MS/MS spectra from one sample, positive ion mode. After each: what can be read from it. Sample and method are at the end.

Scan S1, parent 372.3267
372.3271 999 precursor
148.0750 51 C9H10NO+
122.0972 96 C8H12N+
106.0728 50
105.0700 341 C8H9+
Annotation?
Ion C25H42NO+, likely [M+H]+ of C25H41NO; structure open. RT 557 s.

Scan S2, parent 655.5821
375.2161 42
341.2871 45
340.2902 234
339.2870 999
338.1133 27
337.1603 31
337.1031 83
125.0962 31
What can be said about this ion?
Composition C38H80NaO6+; not identified further. RT 508 s.

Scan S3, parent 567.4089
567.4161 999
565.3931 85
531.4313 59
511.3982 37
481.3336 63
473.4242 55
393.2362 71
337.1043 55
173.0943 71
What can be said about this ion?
Not annotated. RT 588 s.

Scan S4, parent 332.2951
332.2946 999 precursor
313.2487 21
228.2307 19
207.1310 16
165.1686 32
159.1167 27 C12H15+
149.0987 15
149.0573 29
133.0998 27
122.0967 136 C8H12N+
106.0730 49
105.0695 475 C8H9+
103.0510 34
95.0859 15
Identity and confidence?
Ion C22H38NO+, likely [M+H]+ of C22H37NO; structure open. RT 508 s.

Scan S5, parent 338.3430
338.3428 999 precursor
322.3191 39
321.3156 209 C22H41O+ (NH3 lost)
304.3080 28
303.3054 141 C22H39+ (H2O + NH3 lost)
282.2782 15 C18H36NO+ (C4H8 lost)
268.2642 17 C17H34NO+ (C5H10 lost)
254.2471 26 C16H32NO+ (C6H12 lost)
240.2326 24 C15H30NO+ (C7H14 lost)
226.2164 25 C14H28NO+
212.2013 25 C13H26NO+
198.1858 25 C12H24NO+
184.1691 19 C11H22NO+
177.1644 24 C13H21+
170.1555 16
167.1413 20
163.1479 19 C12H19+
156.1382 21 C9H18NO+
149.1328 27 C11H17+
135.1170 33 C10H15+
128.1061 18 C7H14NO+
121.1011 20 C9H13+
114.0923 24 C6H12NO+
111.1175 24 C8H15+
111.0806 21 C7H11O+
107.0847 19 C8H11+
100.0753 16 C5H10NO+
95.0850 19 C7H11+
Annotation?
[M+H]+ of FA 22:1 amide, C22H43NO. RT 602 s.

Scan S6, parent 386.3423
386.3422 999 precursor
122.1007 177
109.1028 58
107.0846 68 C8H11+
106.0715 53
105.0699 413 C8H9+
What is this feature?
Composition C26H44NO+; not identified further. RT 577 s.

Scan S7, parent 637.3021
637.3031 999 precursor
635.5003 37
606.2790 46
605.2759 104 C36H37N4O5+ (CH4O lost)
574.2516 103
573.2483 172 C35H33N4O4+ (C2H8O2 lost)
565.2659 35
564.2738 51 C36H38NO5+ (CH3N3O lost)
563.3392 25
563.2640 118 C34H35N4O4+ (C3H6O2 lost)
547.2648 41
546.2554 231
545.2533 487 C34H33N4O3+ (C3H8O3 lost)
536.2751 87
535.2696 100 C33H35N4O3+
529.2524 34
519.2339 30
518.2256 26
517.2585 25
514.2298 61
513.2358 58 C31H33N2O5+
503.2440 46
487.2104 30
485.2395 45 C25H33N4O6+
476.2224 31 C32H30NO3+
329.2429 38
171.1738 28 C11H23O+
137.0955 26 C9H13O+
What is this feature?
Ion C37H41N4O6+, likely [M+H]+ of C37H40N4O6; structure open. RT 583 s.
Candidates for C37H40N4O6 [M+H]+, with the chance of each: C=Cc1c(C)c2cc3[nH]c(cc4nc(c(CC(=O)OC)c5nc(cc1[nH]2)C(C)=C5C(=O)OC)C(CCC(=O)OC)C4C)c(C)c3C=C, p=33% | C=Cc1cc2cc3[nH]c(cc4nc(cc5nc(cc1[nH]2)C(C)=C5CCC(=O)OC)C(CCC(=O)OC)=C4C)c(C)c3CCC(=O)OC, p=3% | other, p=64%

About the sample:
Organism or sample type: Cyanobacteria
Acquired on: maXis
Data set: Cyanobacteria Plate 32 33 34
MassIVE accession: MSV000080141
